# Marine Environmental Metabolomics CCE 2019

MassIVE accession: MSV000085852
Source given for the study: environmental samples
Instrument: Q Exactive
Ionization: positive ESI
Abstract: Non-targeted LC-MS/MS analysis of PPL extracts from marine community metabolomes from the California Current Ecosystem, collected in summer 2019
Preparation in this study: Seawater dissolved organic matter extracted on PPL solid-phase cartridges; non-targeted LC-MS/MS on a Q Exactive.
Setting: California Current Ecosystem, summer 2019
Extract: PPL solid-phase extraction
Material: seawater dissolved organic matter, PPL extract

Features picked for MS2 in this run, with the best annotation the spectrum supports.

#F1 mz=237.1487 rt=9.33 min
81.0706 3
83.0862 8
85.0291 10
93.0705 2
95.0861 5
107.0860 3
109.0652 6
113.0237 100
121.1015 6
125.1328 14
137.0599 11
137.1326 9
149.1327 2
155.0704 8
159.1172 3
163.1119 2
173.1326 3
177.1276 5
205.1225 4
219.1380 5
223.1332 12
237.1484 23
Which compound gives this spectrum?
The ion is C14H21O3+.

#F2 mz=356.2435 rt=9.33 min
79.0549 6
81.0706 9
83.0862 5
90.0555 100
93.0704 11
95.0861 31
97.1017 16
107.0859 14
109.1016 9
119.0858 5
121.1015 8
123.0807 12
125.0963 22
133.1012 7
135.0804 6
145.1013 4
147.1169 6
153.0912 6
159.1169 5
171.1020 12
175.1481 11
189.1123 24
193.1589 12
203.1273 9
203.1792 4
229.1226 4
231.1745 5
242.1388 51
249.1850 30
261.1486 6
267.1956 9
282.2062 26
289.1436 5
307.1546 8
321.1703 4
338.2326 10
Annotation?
C19H34NO5+; most likely C19H33NO5 as [M+H]+. No structure assigned. Likely class: Carboxylic acids and derivatives.

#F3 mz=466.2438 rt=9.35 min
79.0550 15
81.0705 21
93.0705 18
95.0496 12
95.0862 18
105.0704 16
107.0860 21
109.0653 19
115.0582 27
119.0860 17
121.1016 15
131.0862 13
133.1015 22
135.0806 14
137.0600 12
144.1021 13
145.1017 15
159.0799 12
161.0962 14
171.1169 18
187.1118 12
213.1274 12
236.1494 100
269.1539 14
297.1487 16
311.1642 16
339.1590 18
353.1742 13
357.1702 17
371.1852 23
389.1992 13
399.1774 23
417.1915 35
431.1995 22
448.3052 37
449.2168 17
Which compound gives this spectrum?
The ion is C24H36NO8+.

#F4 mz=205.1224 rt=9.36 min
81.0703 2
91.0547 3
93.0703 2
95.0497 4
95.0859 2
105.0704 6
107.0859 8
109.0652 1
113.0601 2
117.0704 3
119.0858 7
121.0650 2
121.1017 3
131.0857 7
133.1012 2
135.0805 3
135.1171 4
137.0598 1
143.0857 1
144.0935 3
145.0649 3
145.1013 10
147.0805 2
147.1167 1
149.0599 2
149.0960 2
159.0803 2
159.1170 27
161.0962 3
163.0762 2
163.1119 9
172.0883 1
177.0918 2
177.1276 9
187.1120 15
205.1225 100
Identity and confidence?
The ion is C13H17O2+. May be an in-source fragment.

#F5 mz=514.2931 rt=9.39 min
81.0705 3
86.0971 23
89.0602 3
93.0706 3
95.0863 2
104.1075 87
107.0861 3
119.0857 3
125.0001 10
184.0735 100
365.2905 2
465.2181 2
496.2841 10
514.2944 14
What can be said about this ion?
Lipid: LPC 18:5 (C26H44NO7P, [M+H]+).

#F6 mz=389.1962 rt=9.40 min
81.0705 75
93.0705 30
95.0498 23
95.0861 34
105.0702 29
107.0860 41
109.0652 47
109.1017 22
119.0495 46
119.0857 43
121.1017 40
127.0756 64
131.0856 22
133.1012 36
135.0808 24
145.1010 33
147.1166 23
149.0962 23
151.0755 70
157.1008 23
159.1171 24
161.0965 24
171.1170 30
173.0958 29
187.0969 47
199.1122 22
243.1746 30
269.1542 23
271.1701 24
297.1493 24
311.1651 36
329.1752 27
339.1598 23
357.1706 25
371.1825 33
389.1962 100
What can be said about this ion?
The ion is C22H29O6+.

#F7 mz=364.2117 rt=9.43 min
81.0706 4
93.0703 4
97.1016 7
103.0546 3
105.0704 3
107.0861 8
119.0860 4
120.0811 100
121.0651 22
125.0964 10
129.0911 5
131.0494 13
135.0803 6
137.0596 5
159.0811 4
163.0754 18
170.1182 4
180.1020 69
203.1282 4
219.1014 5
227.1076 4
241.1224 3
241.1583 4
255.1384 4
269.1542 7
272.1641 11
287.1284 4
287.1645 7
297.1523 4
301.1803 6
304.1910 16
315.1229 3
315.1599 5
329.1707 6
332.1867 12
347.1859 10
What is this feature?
The ion is C20H30NO5+. Likely class: Carboxylic acids and derivatives.

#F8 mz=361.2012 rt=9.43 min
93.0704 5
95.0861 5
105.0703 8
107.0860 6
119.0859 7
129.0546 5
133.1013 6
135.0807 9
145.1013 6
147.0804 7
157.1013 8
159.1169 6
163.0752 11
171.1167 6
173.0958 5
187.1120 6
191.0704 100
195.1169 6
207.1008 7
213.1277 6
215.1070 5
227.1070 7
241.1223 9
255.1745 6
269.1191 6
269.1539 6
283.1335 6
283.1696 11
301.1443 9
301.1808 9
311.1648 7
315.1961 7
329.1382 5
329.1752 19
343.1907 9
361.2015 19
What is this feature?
The ion is C21H29O5+.

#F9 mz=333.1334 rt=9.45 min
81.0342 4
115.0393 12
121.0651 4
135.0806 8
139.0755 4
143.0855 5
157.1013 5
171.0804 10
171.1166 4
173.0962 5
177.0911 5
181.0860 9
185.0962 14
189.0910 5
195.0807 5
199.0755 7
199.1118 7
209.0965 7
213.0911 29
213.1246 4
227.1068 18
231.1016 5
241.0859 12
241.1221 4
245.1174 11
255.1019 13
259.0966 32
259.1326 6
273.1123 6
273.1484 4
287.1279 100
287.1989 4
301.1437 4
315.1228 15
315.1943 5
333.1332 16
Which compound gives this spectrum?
C18H21O6+; most likely C18H20O6 as [M+H]+. No structure assigned.

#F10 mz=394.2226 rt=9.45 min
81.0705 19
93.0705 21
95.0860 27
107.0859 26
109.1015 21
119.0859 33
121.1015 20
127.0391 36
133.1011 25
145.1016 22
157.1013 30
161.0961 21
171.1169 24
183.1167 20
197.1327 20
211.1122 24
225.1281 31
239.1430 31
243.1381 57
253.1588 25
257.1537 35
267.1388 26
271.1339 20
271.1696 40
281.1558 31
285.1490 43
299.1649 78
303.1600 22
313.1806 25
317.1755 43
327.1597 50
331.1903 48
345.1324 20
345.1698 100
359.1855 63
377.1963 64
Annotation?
C21H32NO6+; most likely C21H28O6 as [M+NH4]+. No structure assigned.

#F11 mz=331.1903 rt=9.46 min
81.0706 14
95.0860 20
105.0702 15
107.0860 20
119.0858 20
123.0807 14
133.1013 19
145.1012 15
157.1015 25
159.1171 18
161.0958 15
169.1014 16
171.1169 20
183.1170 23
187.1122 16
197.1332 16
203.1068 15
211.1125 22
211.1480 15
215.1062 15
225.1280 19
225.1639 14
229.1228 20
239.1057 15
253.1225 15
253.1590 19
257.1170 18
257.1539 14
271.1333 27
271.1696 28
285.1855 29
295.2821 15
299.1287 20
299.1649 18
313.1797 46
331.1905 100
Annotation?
The ion is C20H27O4+. May be an in-source fragment. Co-elutes with F10, which gives this ion as a fragment: possibly formed in the source.

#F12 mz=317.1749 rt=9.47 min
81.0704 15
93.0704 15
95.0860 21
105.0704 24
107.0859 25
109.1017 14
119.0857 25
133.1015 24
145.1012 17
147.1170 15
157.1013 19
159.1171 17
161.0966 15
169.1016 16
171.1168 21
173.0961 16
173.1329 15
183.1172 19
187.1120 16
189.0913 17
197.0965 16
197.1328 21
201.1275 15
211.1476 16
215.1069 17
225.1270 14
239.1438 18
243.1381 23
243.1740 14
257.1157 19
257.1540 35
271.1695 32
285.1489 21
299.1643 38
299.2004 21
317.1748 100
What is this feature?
The ion is C19H25O4+.

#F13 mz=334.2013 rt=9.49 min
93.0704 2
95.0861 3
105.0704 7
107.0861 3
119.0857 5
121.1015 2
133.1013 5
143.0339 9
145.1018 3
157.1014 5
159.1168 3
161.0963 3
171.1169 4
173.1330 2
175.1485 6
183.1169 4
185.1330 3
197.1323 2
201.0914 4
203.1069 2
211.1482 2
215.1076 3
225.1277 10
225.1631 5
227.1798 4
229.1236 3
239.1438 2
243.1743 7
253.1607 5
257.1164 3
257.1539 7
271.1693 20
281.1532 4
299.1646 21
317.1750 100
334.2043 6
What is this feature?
C19H28NO4+; most likely C19H24O4 as [M+NH4]+. No structure assigned.

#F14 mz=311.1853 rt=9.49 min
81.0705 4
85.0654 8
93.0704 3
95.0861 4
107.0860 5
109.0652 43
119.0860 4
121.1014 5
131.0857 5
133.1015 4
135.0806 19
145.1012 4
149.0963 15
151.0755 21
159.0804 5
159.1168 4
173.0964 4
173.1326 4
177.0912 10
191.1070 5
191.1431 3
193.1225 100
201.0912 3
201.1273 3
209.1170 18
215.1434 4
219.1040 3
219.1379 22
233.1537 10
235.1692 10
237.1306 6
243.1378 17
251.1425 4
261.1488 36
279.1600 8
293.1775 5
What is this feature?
The ion is C17H27O5+.

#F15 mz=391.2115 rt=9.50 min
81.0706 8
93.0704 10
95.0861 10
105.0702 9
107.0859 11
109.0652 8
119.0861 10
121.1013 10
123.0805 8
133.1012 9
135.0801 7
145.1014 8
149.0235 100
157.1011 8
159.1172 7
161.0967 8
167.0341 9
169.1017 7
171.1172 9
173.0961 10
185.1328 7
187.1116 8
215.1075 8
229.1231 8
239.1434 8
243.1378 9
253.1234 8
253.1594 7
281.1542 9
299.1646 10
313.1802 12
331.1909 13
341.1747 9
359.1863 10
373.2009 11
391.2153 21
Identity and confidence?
The ion is C22H31O6+.

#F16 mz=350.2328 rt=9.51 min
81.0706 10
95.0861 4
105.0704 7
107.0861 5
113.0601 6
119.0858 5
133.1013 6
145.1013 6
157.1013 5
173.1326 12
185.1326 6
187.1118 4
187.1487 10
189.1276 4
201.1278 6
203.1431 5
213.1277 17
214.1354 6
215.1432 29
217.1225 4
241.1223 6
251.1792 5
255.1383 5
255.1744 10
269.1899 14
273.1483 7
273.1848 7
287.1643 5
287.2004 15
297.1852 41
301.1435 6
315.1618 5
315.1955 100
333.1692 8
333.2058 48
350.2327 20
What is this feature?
C20H32NO4+; most likely C20H28O4 as [M+NH4]+. No structure assigned.

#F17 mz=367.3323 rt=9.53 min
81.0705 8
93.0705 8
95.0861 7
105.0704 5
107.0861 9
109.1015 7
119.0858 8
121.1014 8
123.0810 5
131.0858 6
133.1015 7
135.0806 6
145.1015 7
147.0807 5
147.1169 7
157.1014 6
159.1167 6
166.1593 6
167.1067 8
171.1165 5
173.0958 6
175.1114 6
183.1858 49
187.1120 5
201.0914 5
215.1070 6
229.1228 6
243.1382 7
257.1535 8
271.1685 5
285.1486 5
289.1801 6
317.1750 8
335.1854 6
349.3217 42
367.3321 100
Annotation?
Ion formula probably C22H43N2O2+.

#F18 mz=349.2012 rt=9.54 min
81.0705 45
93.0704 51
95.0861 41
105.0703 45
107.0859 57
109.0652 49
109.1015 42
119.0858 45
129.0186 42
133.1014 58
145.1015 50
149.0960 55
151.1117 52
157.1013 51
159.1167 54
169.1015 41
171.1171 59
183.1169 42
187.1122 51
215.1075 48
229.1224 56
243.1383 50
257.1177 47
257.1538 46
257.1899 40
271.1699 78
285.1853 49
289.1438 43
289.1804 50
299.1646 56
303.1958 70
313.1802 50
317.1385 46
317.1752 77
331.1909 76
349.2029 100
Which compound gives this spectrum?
The ion is C20H29O5+.
